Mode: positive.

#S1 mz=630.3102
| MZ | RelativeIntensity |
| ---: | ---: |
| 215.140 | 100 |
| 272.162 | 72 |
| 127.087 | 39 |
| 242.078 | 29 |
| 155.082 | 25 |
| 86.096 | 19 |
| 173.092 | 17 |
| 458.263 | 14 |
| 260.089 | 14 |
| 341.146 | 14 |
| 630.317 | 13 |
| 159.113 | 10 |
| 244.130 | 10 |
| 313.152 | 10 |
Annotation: Likely formula C26H43N7O11 ([M+H]+, ion C26H44N7O11+). Eluted at 3.1 min.
Annotated peaks: 86.096 C5H12N+; 127.087 C6H11N2O+; 155.082 C7H11N2O2+; 159.113 C7H15N2O2+; 173.092 C7H13N2O3+; 215.140 C10H19N2O3+; 272.162 C13H18N7+; 341.146 C14H21N4O6+; 630.317 C26H44N7O11+ precursor

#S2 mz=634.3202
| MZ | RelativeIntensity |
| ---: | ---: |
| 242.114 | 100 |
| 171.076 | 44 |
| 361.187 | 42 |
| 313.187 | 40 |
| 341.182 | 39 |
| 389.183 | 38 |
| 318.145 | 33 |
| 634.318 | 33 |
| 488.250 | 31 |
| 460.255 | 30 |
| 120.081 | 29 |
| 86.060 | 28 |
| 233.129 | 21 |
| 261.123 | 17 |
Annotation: Likely formula C29H43N7O9 ([M+H]+, ion C29H44N7O9+). Eluted at 3.1 min.
Candidates for C29H43N7O9 [M+H]+, with the chance of each: CC(NC(=O)CNC(=O)C(NC(=O)C(C)NC(=O)CNC(=O)C1CC(O)CN1C(=O)C(N)Cc1ccccc1)C(C)C)C(=O)O (in silico): 0.13; none of these: 0.87
Annotated peaks: 86.060 C4H8NO+; 120.081 C8H10N+; 171.076 C7H11N2O3+; 233.129 C13H17N2O2+; 242.114 C10H16N3O4+; 261.123 C14H17N2O3+; 313.187 C14H25N4O4+; 389.183 C19H25N4O5+; 488.250 C24H34N5O6+; 634.318 C29H44N7O9+ precursor

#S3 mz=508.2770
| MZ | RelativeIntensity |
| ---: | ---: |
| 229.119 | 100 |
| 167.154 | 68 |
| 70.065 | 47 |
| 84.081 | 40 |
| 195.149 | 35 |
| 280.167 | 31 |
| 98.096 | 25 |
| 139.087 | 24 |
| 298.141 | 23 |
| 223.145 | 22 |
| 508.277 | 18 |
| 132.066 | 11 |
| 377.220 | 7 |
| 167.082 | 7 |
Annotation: Likely formula C24H37N5O7 ([M+H]+, ion C24H38N5O7+). Class: Carboxylic acids and derivatives. Eluted at 3.1 min.
Annotated peaks: 70.065 C4H8N+; 84.081 C5H10N+; 98.096 C6H12N+; 132.066 C5H10NO3+; 139.087 C7H11N2O+; 167.082 C8H11N2O2+; 167.154 C10H19N2+; 195.149 C11H19N2O+; 223.145 C12H19N2O2+; 229.119 C10H17N2O4+; 280.167 C14H22N3O3+; 298.141 C13H20N3O5+; 508.277 C24H38N5O7+ precursor

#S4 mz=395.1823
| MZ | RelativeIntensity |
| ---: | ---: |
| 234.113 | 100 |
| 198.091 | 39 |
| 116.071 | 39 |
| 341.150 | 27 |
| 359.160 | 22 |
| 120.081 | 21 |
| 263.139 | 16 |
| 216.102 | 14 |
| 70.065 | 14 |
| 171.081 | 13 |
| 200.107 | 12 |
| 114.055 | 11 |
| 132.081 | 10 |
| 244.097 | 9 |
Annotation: Likely formula C19H26N2O7 ([M+H]+, ion C19H27N2O7+). Eluted at 3.1 min.
Annotated peaks: 70.065 C4H8N+; 114.055 C5H8NO2+; 116.071 C5H10NO2+; 120.081 C8H10N+; 132.081 C9H10N+; 171.081 C12H11O+; 198.091 C13H12NO+; 200.107 C13H14NO+; 216.102 C13H14NO2+; 234.113 C13H16NO3+; 244.097 C14H14NO3+; 263.139 C14H19N2O3+; 341.150 C19H21N2O4+ (3 H2O lost); 359.160 C19H23N2O5+ (2 H2O lost)

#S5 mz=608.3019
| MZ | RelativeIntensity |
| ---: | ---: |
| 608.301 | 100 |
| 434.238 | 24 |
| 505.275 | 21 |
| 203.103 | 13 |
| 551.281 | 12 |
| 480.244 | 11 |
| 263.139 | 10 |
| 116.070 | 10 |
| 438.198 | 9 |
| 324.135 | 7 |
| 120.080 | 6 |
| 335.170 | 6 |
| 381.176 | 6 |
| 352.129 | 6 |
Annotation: Likely formula C25H43N7O9 ([M+Na]+, ion C25H43N7NaO9+). Another ion of the same compound would help confirm this. Eluted at 3.1 min.
Annotated peaks: 116.070 C5H10NO2+; 120.080 C8H10N+; 263.139 C14H19N2O3+; 324.135 C18H18N3O3+; 505.275 C22H38N6NaO6+; 608.301 C25H43N7NaO9+ precursor

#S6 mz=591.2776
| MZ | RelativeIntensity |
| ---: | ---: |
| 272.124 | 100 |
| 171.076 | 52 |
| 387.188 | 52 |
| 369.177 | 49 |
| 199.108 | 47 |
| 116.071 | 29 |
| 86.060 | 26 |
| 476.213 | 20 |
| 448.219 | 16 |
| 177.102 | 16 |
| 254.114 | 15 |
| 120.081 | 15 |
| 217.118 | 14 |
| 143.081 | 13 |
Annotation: Likely formula C27H38N6O9 ([M+H]+, ion C27H39N6O9+). Eluted at 3.1 min.
Annotated peaks: 86.060 C4H8NO+; 116.071 C5H10NO2+; 120.081 C8H10N+; 143.081 C6H11N2O2+; 171.076 C7H11N2O3+; 177.102 C10H13N2O+; 199.108 C9H15N2O3+; 217.118 C9H17N2O4+; 254.114 C11H16N3O4+; 272.124 C11H18N3O5+; 369.177 C16H25N4O6+; 387.188 C16H27N4O7+; 448.219 C21H30N5O6+; 476.213 C22H30N5O7+

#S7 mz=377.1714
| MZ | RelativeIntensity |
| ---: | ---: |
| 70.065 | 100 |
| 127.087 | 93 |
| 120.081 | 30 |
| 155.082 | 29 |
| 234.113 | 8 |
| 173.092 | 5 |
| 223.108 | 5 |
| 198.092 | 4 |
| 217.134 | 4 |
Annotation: Ion formula C19H25N2O6+; adduct and structure open. Another ion of the same compound would help confirm this. Eluted at 3.1 min.
Annotated peaks: 70.065 C4H8N+; 120.081 C8H10N+; 127.087 C6H11N2O+; 155.082 C7H11N2O2+; 173.092 C7H13N2O3+; 198.092 C13H12NO+; 217.134 C13H17N2O+; 223.108 C11H15N2O3+; 234.113 C13H16NO3+

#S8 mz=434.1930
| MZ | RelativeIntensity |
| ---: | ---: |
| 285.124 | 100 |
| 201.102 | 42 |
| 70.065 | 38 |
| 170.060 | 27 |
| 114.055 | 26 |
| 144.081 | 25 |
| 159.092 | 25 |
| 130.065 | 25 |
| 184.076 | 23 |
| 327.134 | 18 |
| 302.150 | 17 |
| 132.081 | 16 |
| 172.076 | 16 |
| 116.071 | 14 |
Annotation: Likely formula C21H27N3O7 ([M+H]+, ion C21H28N3O7+). Eluted at 3.1 min.
Candidates for C21H27N3O7 [M+H]+, with the chance of each: NC(Cc1cn(C2OC(CO)C(O)C2O)c2ccccc12)C(=O)N1CCCC1C(=O)O (in silico): 0.16; none of these: 0.84
Annotated peaks: 70.065 C4H8N+; 114.055 C5H8NO2+; 116.071 C5H10NO2+; 130.065 C9H8N+; 132.081 C9H10N+; 144.081 C10H10N+; 159.092 C10H11N2+; 170.060 C11H8NO+; 172.076 C11H10NO+; 184.076 C12H10NO+; 201.102 C12H13N2O+; 285.124 C16H17N2O3+; 302.150 C16H20N3O3+; 327.134 C18H19N2O4+

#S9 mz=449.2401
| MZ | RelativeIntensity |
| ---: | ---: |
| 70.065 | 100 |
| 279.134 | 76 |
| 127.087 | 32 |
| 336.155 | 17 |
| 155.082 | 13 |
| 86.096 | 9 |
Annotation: Likely formula C22H32N4O6 ([M+H]+, ion C22H33N4O6+). Eluted at 3.1 min.
Candidates for C22H32N4O6 [M+H]+, with the chance of each: CCC(C)C(NC(=O)CN)C(=O)N1CCCC1C(=O)NC(Cc1ccc(O)cc1)C(=O)O (in silico): 0.09; CC(C)CC(NC(=O)CN)C(=O)N1CCCC1C(=O)NC(Cc1ccc(O)cc1)C(=O)O (in silico): 0.03; none of these: 0.88
Annotated peaks: 70.065 C4H8N+; 86.096 C5H12N+; 127.087 C6H11N2O+; 155.082 C7H11N2O2+; 279.134 C14H19N2O4+; 336.155 C16H22N3O5+

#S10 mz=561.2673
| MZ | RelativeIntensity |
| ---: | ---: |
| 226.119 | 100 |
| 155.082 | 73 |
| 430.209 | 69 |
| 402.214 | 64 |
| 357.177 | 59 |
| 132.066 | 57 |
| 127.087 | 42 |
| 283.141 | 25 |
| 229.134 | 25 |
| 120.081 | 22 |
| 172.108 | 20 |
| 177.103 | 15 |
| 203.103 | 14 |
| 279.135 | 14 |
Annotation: Likely formula C26H36N6O8 ([M+H]+, ion C26H37N6O8+). Eluted at 3.2 min.
Annotated peaks: 120.081 C8H10N+; 127.087 C6H11N2O+; 132.066 C5H10NO3+; 155.082 C7H11N2O2+; 172.108 C7H14N3O2+; 177.103 C10H13N2O+; 203.103 C8H15N2O4+; 226.119 C10H16N3O3+; 229.134 C14H17N2O+; 283.141 C12H19N4O4+; 357.177 C15H25N4O6+; 430.209 C21H28N5O5+

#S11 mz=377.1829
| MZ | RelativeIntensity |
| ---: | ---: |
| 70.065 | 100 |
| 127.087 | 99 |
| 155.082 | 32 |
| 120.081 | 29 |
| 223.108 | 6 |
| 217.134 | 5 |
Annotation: Likely formula C18H24N4O5 ([M+H]+, ion C18H25N4O5+). Class: Polypeptides. Eluted at 3.2 min.
Candidates for C18H24N4O5 [M+H]+, with the chance of each: NCC(=O)N1CCCC1C(=O)NC(Cc1ccccc1)C(=O)NCC(=O)O (in silico): 0.20; none of these: 0.80
Annotated peaks: 70.065 C4H8N+; 120.081 C8H10N+; 127.087 C6H11N2O+; 155.082 C7H11N2O2+; 217.134 C13H17N2O+; 223.108 C11H15N2O3+

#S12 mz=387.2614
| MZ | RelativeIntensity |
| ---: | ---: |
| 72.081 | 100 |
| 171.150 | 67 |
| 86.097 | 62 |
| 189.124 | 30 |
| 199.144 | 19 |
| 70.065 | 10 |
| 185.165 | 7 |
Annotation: Likely formula C18H34N4O5 ([M+H]+, ion C18H35N4O5+). Class: Polypeptides. Eluted at 3.2 min.
Annotated peaks: 70.065 C4H8N+; 72.081 C4H10N+; 86.097 C5H12N+; 171.150 C9H19N2O+; 185.165 C10H21N2O+; 189.124 C8H17N2O3+; 199.144 C10H19N2O2+

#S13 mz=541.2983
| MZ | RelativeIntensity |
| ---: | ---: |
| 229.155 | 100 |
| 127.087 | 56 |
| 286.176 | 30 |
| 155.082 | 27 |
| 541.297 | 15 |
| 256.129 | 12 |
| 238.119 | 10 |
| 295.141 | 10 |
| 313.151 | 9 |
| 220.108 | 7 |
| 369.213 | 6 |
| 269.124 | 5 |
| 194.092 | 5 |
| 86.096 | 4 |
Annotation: Likely formula C24H40N6O8 ([M+H]+, ion C24H41N6O8+). Eluted at 3.2 min.
Annotated peaks: 86.096 C5H12N+; 127.087 C6H11N2O+; 155.082 C7H11N2O2+; 194.092 C9H12N3O2+; 220.108 C11H14N3O2+; 229.155 C11H21N2O3+; 238.119 C11H16N3O3+; 256.129 C11H18N3O4+; 286.176 C13H24N3O4+; 295.141 C13H19N4O4+; 313.151 C13H21N4O5+; 369.213 C17H29N4O5+; 541.297 C24H41N6O8+ precursor

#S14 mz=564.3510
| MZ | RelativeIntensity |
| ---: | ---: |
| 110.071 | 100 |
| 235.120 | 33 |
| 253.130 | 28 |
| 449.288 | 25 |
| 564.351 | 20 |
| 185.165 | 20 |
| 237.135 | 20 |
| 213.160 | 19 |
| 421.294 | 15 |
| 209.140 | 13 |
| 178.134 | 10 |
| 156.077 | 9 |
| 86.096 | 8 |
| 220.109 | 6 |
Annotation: Likely formula C27H45N7O6 ([M+H]+, ion C27H46N7O6+). Eluted at 3.2 min.
Annotated peaks: 86.096 C5H12N+; 110.071 C5H8N3+; 156.077 C6H10N3O2+; 178.134 C10H16N3+; 185.165 C10H21N2O+; 209.140 C10H17N4O+; 213.160 C11H21N2O2+; 220.109 C11H14N3O2+; 235.120 C11H15N4O2+; 237.135 C11H17N4O2+; 253.130 C11H17N4O3+; 564.351 C27H46N7O6+ precursor

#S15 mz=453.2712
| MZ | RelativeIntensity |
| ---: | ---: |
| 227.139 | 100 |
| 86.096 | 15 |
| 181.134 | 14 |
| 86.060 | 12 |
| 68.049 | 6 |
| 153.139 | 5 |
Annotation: Ion formula C22H37N4O6+; adduct and structure open. Eluted at 3.2 min.
Annotated peaks: 68.049 C4H6N+; 86.060 C4H8NO+; 86.096 C5H12N+; 153.139 C9H17N2+; 181.134 C10H17N2O+; 227.139 C11H19N2O3+

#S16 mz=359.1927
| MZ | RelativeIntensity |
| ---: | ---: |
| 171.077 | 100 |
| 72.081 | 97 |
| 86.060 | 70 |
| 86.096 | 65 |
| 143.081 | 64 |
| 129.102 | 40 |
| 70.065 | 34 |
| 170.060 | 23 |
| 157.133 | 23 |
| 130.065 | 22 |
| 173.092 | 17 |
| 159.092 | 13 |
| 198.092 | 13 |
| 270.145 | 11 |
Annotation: Likely formula C15H26N4O6 ([M+H]+, ion C15H27N4O6+). Eluted at 3.2 min.
Annotated peaks: 70.065 C4H8N+; 72.081 C4H10N+; 86.060 C4H8NO+; 86.096 C5H12N+; 129.102 C6H13N2O+; 130.065 C9H8N+; 143.081 C6H11N2O2+; 157.133 C8H17N2O+; 159.092 C10H11N2+; 170.060 C11H8NO+; 171.077 C7H11N2O3+; 173.092 C7H13N2O3+; 198.092 C13H12NO+; 270.145 C12H20N3O4+ (C3H7NO2 lost)

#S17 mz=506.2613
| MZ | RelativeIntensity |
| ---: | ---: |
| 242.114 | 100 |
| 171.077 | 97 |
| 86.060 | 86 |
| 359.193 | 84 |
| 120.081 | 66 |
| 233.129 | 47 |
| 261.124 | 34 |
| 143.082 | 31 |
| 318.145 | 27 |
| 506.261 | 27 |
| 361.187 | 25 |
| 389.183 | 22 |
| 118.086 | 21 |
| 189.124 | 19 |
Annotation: Likely formula C24H35N5O7 ([M+H]+, ion C24H36N5O7+). Eluted at 3.2 min.
Candidates for C24H35N5O7 [M+H]+, with the chance of each: CC(NC(=O)CNC(=O)C1CC(O)CN1C(=O)C(N)Cc1ccccc1)C(=O)NC(C(=O)O)C(C)C (in silico): 0.22; none of these: 0.78
Annotated peaks: 86.060 C4H8NO+; 118.086 C5H12NO2+; 120.081 C8H10N+; 143.082 C6H11N2O2+; 171.077 C7H11N2O3+; 189.124 C8H17N2O3+; 233.129 C13H17N2O2+; 242.114 C10H16N3O4+; 261.124 C14H17N2O3+; 318.145 C16H20N3O4+; 359.193 C15H27N4O6+; 361.187 C18H25N4O4+; 389.183 C19H25N4O5+; 506.261 C24H36N5O7+ precursor

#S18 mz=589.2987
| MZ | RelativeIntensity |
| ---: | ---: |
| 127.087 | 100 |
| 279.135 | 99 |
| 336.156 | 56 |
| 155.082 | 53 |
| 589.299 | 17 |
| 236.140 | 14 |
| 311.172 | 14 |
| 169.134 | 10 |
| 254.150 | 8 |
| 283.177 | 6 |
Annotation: Likely formula C28H40N6O8 ([M+H]+, ion C28H41N6O8+). Eluted at 3.2 min.
Annotated peaks: 127.087 C6H11N2O+; 155.082 C7H11N2O2+; 169.134 C9H17N2O+; 236.140 C12H18N3O2+; 254.150 C12H20N3O3+; 283.177 C13H23N4O3+; 311.172 C14H23N4O4+; 336.156 C16H22N3O5+; 589.299 C28H41N6O8+ precursor

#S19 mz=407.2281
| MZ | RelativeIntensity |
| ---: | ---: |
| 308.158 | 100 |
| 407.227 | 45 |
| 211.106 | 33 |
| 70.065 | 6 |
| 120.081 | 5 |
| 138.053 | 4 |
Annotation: Likely formula C18H32N4O5 ([M+Na]+, ion C18H32N4NaO5+). Class: Polypeptides. Eluted at 3.2 min.
Candidates for C18H32N4O5 [M+Na]+, with the chance of each: CCC(C)C(N)C(=O)NCC(=O)N1CCCC1C(=O)NC(C(=O)O)C(C)C (in silico): 0.12; CC(C)CC(N)C(=O)NCC(=O)N1CCCC1C(=O)NC(C(=O)O)C(C)C (in silico): 0.12; none of these: 0.76
Annotated peaks: 70.065 C4H8N+; 120.081 C8H10N+; 138.053 C5H9NNaO2+; 211.106 C8H16N2NaO3+; 308.158 C13H23N3NaO4+ (C5H9NO lost); 407.227 C18H32N4NaO5+ precursor

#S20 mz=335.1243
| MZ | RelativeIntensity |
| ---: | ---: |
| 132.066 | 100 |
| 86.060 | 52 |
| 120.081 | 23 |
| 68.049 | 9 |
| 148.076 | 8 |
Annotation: Formula C16H18N2O6 ([M+H]+), rings plus double bonds: 9. No structure assigned. Eluted at 3.2 min.
Annotated peaks: 68.049 C4H6N+; 86.060 C4H8NO+; 120.081 C8H10N+; 132.066 C5H10NO3+; 148.076 C9H10NO+

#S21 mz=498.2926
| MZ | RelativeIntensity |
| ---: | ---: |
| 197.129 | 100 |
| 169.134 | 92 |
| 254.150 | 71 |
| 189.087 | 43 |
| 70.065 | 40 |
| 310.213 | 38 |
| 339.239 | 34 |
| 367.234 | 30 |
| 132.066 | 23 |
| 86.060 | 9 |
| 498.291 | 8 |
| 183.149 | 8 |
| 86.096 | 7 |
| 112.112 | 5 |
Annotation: Likely formula C23H39N5O7 ([M+H]+, ion C23H40N5O7+). Class: Carboxylic acids and derivatives. Eluted at 3.2 min.
Annotated peaks: 70.065 C4H8N+; 86.060 C4H8NO+; 86.096 C5H12N+; 112.112 C7H14N+; 132.066 C5H10NO3+; 169.134 C9H17N2O+; 183.149 C10H19N2O+; 189.087 C7H13N2O4+; 197.129 C10H17N2O2+; 254.150 C12H20N3O3+; 310.213 C16H28N3O3+; 367.234 C18H31N4O4+; 498.291 C23H40N5O7+ precursor

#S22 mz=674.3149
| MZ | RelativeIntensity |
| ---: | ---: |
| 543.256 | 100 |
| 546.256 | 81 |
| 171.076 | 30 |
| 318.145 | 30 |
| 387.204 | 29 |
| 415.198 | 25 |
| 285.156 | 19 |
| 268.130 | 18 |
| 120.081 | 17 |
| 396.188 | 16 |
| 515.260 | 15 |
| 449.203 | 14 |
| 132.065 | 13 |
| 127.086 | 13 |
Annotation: Likely formula C31H43N7O10 ([M+H]+, ion C31H44N7O10+). Eluted at 3.3 min.
Annotated peaks: 120.081 C8H10N+; 127.086 C6H11N2O+; 132.065 C5H10NO3+; 171.076 C7H11N2O3+; 285.156 C12H21N4O4+; 387.204 C20H27N4O4+; 396.188 C17H26N5O6+; 449.203 C21H29N4O7+; 543.256 C26H35N6O7+; 546.256 C26H36N5O8+

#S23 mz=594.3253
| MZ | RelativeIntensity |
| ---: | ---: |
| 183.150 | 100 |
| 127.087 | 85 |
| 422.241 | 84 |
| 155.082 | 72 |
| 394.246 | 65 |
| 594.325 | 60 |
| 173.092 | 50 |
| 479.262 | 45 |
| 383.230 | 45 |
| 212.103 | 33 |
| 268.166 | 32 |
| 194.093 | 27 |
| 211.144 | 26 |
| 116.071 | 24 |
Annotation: Likely formula C27H43N7O8 ([M+H]+, ion C27H44N7O8+). Eluted at 3.3 min.
Annotated peaks: 116.071 C5H10NO2+; 127.087 C6H11N2O+; 155.082 C7H11N2O2+; 173.092 C7H13N2O3+; 183.150 C10H19N2O+; 194.093 C9H12N3O2+; 211.144 C11H19N2O2+; 212.103 C9H14N3O3+; 268.166 C13H22N3O3+; 383.230 C18H31N4O5+; 394.246 C19H32N5O4+; 422.241 C20H32N5O5+; 479.262 C22H35N6O6+; 594.325 C27H44N7O8+ precursor

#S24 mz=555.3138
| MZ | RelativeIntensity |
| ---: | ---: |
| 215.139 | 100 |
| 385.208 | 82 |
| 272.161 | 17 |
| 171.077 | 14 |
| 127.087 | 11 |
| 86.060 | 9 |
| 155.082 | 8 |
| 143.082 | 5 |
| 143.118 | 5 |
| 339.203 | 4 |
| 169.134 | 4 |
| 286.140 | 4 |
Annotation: Likely formula C25H42N6O8 ([M+H]+, ion C25H43N6O8+). Eluted at 3.3 min.
Annotated peaks: 86.060 C4H8NO+; 127.087 C6H11N2O+; 143.082 C6H11N2O2+; 143.118 C7H15N2O+; 155.082 C7H11N2O2+; 169.134 C9H17N2O+; 171.077 C7H11N2O3+; 215.139 C10H19N2O3+; 272.161 C12H22N3O4+; 286.140 C12H20N3O5+; 385.208 C17H29N4O6+

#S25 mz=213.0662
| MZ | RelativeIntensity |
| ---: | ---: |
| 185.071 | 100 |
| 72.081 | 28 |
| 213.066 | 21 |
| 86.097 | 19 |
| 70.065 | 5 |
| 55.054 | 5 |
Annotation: Likely formula C12H8N2O2 ([M+H]+, ion C12H9N2O2+). Eluted at 3.3 min.
Candidates for C12H8N2O2 [M+H]+, with the chance of each: 9H-pyrido[3,4-b]indole-3-carboxylic acid, O=C(O)c1cc2c(cn1)[nH]c1ccccc12: 0.30; 9H-Pyrido[3,4-b]indole-1-carboxylic acid, O=C(O)c1nccc2c1[nH]c1ccccc12: 0.05; none of these: 0.65
Annotated peaks: 185.071 C11H9N2O+ (CO lost); 213.066 C12H9N2O2+ precursor

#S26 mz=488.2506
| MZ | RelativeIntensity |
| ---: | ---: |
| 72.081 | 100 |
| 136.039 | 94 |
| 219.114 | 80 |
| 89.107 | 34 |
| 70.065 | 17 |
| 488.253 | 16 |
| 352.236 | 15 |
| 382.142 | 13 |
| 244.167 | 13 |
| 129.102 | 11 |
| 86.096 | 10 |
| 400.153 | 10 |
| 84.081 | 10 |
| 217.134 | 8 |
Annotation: Likely formula C24H33N5O6 ([M+H]+, ion C24H34N5O6+). Eluted at 3.3 min.
Candidates for C24H33N5O6 [M+H]+, with the chance of each: NCCCCNC(=O)C(CCCCNC(=O)c1cccc(O)c1N)NC(=O)c1cccc(O)c1O (in silico): 0.15; none of these: 0.85
Annotated peaks: 70.065 C4H8N+; 72.081 C4H10N+; 84.081 C5H10N+; 86.096 C5H12N+; 89.107 C4H13N2+; 129.102 C6H13N2O+; 136.039 C7H6NO2+; 217.134 C13H17N2O+; 219.114 C12H15N2O2+; 244.167 C11H22N3O3+; 488.253 C24H34N5O6+ precursor

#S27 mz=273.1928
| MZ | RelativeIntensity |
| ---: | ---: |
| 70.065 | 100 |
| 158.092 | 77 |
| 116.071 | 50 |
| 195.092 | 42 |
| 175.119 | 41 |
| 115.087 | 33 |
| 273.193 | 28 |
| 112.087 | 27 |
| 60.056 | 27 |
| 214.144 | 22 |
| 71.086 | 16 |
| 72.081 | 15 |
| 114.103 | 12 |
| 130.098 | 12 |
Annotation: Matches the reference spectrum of Arg-C6:0. Formula C12H24N4O3, ion [M+H]+, structure CCCCCC(=O)NC(CCCNC(=N)N)C(=O)O. Eluted at 3.3 min.
Annotated peaks: 70.065 C4H8N+; 71.086 C5H11+; 72.081 C4H10N+; 112.087 C5H10N3+; 114.103 C5H12N3+; 115.087 C5H11N2O+; 116.071 C5H10NO2+; 130.098 C5H12N3O+; 158.092 C6H12N3O2+; 175.119 C6H15N4O2+ (C6H10O lost); 214.144 C11H20NO3+ (CH5N3 lost); 273.193 C12H25N4O3+ precursor

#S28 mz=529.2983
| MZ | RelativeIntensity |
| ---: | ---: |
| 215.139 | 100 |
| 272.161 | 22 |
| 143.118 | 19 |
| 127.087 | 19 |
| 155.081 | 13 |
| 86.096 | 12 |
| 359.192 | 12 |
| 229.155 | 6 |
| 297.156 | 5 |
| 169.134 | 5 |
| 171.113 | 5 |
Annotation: Likely formula C23H40N6O8 ([M+H]+, ion C23H41N6O8+). Eluted at 3.3 min.
Annotated peaks: 86.096 C5H12N+; 127.087 C6H11N2O+; 143.118 C7H15N2O+; 155.081 C7H11N2O2+; 169.134 C9H17N2O+; 171.113 C8H15N2O2+; 215.139 C10H19N2O3+; 229.155 C11H21N2O3+; 272.161 C12H22N3O4+; 297.156 C13H21N4O4+; 359.192 C15H27N4O6+

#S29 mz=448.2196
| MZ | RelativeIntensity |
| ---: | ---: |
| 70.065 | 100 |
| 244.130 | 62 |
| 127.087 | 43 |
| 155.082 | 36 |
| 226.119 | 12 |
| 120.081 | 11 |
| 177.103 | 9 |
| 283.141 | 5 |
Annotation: Likely formula C21H29N5O6 ([M+H]+, ion C21H30N5O6+). Class: Polypeptides. Eluted at 3.3 min.
Candidates for C21H29N5O6 [M+H]+, with the chance of each: CC(NC(=O)C1CCCN1C(=O)CN)C(=O)NCC(=O)NC(Cc1ccccc1)C(=O)O (in silico): 0.22; none of these: 0.78
Annotated peaks: 70.065 C4H8N+; 120.081 C8H10N+; 127.087 C6H11N2O+; 155.082 C7H11N2O2+; 177.103 C10H13N2O+; 226.119 C10H16N3O3+; 244.130 C10H18N3O4+; 283.141 C12H19N4O4+

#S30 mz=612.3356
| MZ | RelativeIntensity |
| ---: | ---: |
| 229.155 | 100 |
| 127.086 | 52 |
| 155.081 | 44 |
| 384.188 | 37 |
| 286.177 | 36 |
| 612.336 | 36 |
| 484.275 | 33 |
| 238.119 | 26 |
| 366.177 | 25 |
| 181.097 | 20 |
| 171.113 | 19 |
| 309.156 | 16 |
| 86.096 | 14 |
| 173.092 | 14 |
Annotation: Likely formula C27H45N7O9 ([M+H]+, ion C27H46N7O9+). Eluted at 3.3 min.
Annotated peaks: 86.096 C5H12N+; 127.086 C6H11N2O+; 155.081 C7H11N2O2+; 171.113 C8H15N2O2+; 173.092 C7H13N2O3+; 181.097 C9H13N2O2+; 229.155 C11H21N2O3+; 238.119 C11H16N3O3+; 384.188 C16H26N5O6+; 484.275 C22H38N5O7+; 612.336 C27H46N7O9+ precursor

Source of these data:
Source: Burkholderia
Acquired on: Orbitrap ID-X
Preparation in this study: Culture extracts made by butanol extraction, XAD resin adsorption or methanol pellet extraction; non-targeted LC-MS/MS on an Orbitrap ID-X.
Run details: medium: 2S4G; method: Orbitrap ID-X LC-MS/MS; extract: butanol
Dataset: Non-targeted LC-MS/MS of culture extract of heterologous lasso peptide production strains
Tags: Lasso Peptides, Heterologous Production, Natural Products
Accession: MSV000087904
